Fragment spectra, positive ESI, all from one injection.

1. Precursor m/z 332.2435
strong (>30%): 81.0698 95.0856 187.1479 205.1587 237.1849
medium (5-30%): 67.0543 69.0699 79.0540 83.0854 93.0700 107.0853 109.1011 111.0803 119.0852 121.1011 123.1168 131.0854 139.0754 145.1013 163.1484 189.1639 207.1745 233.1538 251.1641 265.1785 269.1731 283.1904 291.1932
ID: Ion C17H34NO5+, likely [M+NH4]+ of C17H30O5; structure open. tR 262 s.
Assigned peaks: 67.0543 C5H7+ | 69.0699 C5H9+ | 79.0540 C6H7+ | 81.0698 C6H9+ | 83.0854 C6H11+ | 93.0700 C7H9+ | 95.0856 C7H11+ | 107.0853 C8H11+ | 109.1011 C8H13+ | 111.0803 C7H11O+ | 119.0852 C9H11+ | 121.1011 C9H13+ | 123.1168 C9H15+ | 131.0854 C10H11+ | 139.0754 C8H11O2+ | 145.1013 C11H13+ | 163.1484 C12H19+ | 187.1479 C14H19+ | 189.1639 C14H21+ | 205.1587 C14H21O+ | 207.1745 C14H23O+ | 233.1538 C15H21O2+ loss of C2H13NO3 | 237.1849 C15H25O2+ loss of C2H9NO3 | 251.1641 C15H23O3+ loss of C2H11NO2 | 283.1904 C16H27O4+ loss of CH7NO

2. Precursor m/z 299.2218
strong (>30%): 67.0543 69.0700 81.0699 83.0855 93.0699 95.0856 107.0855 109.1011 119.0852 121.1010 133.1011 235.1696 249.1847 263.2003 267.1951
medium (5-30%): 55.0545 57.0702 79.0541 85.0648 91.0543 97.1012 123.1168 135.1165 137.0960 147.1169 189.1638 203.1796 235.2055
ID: Ion formula C17H31O4+; adduct and structure open. tR 253 s.
Assigned peaks: 55.0545 C4H7+ | 57.0702 C4H9+ | 67.0543 C5H7+ | 69.0700 C5H9+ | 79.0541 C6H7+ | 81.0699 C6H9+ | 83.0855 C6H11+ | 85.0648 C5H9O+ | 91.0543 C7H7+ | 93.0699 C7H9+ | 95.0856 C7H11+ | 97.1012 C7H13+ | 107.0855 C8H11+ | 109.1011 C8H13+ | 119.0852 C9H11+ | 121.1010 C9H13+ | 123.1168 C9H15+ | 133.1011 C10H13+ | 135.1165 C10H15+ | 137.0960 C9H13O+ | 147.1169 C11H15+ | 189.1638 C14H21+ | 203.1796 C15H23+ loss of C2H8O4 | 235.1696 C15H23O2+ loss of C2H8O2 | 235.2055 C16H27O+ loss of CH2O2 + H2O | 249.1847 C16H25O2+ loss of CH6O2 | 263.2003 C17H27O2+ loss of 2 H2O | 267.1951 C16H27O3+ loss of CH4O

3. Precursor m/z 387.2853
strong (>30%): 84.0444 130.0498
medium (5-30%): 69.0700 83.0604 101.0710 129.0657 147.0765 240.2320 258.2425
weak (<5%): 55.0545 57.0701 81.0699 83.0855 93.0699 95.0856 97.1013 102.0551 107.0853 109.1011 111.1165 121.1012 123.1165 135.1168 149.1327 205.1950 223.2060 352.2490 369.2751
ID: Ion formula C20H39N2O5+; adduct and structure open. tR 257 s.
Assigned peaks: 69.0700 C5H9+ | 83.0604 C4H7N2+ | 83.0855 C6H11+ | 84.0444 C4H6NO+ | 101.0710 C4H9N2O+ | 102.0551 C4H8NO2+ | 129.0657 C5H9N2O2+ | 130.0498 C5H8NO3+ | 147.0765 C5H11N2O3+ | 240.2320 C15H30NO+ | 258.2425 C15H32NO2+ | 352.2490 C20H34NO4+ loss of H2O + NH3

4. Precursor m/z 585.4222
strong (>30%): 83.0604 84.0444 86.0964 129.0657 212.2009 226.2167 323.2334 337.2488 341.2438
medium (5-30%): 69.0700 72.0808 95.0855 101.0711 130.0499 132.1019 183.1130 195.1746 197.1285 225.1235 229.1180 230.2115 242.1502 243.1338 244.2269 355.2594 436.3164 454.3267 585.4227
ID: Ion C30H57N4O7+, likely [M+H]+ of C30H56N4O7; structure open. tR 261 s.
Assigned peaks: 69.0700 C5H9+ | 72.0808 C4H10N+ | 83.0604 C4H7N2+ | 84.0444 C4H6NO+ | 86.0964 C5H12N+ | 95.0855 C7H11+ | 101.0711 C4H9N2O+ | 129.0657 C5H9N2O2+ | 130.0499 C5H8NO3+ | 132.1019 C6H14NO2+ | 183.1130 C9H15N2O2+ | 195.1746 C13H23O+ | 197.1285 C10H17N2O2+ | 212.2009 C13H26NO+ | 225.1235 C11H17N2O3+ | 226.2167 C14H28NO+ | 229.1180 C10H17N2O4+ | 230.2115 C13H28NO2+ | 242.1502 C11H20N3O3+ | 243.1338 C11H19N2O4+ | 244.2269 C14H30NO2+ | 323.2334 C18H31N2O3+ | 337.2488 C19H33N2O3+ | 341.2438 C18H33N2O4+ | 355.2594 C19H35N2O4+ | 436.3164 C24H42N3O4+ | 454.3267 C24H44N3O5+ | 585.4227 C30H57N4O7+ (precursor)

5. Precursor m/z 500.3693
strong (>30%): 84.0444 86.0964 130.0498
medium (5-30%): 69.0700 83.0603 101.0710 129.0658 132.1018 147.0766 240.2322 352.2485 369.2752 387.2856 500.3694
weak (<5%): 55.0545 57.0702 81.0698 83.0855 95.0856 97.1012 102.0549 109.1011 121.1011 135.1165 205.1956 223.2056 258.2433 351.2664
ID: Ion C26H50N3O6+, likely [M+H]+ of C26H49N3O6; structure open. tR 254 s.
Assigned peaks: 69.0700 C5H9+ | 83.0603 C4H7N2+ | 84.0444 C4H6NO+ | 86.0964 C5H12N+ | 101.0710 C4H9N2O+ | 129.0658 C5H9N2O2+ | 130.0498 C5H8NO3+ | 132.1018 C6H14NO2+ | 147.0766 C5H11N2O3+ | 223.2056 C15H27O+ | 240.2322 C15H30NO+ | 352.2485 C20H34NO4+ | 369.2752 C20H37N2O4+ | 387.2856 C20H39N2O5+ | 500.3694 C26H50N3O6+ (precursor)

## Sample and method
Source: Bacillus licheniformis
Acquired on: Q Exactive Plus
Preparation in this study: Bacterial cultures extracted with ethyl acetate; Q Exactive Plus, electrospray positive mode.
Study design: Extracts of marine coral-associated bacterial isolates grown on different media were profiled by LC-MS/MS for molecular networking. The design is a survey of isolates rather than a controlled comparison.
Method: Q Exactive Plus, positive ESI
Material: bacterial culture extract from marine coral isolate
Extract: ethyl acetate
Study: 18 Bacterial Strains 03092020
Tags: marine, bacteria
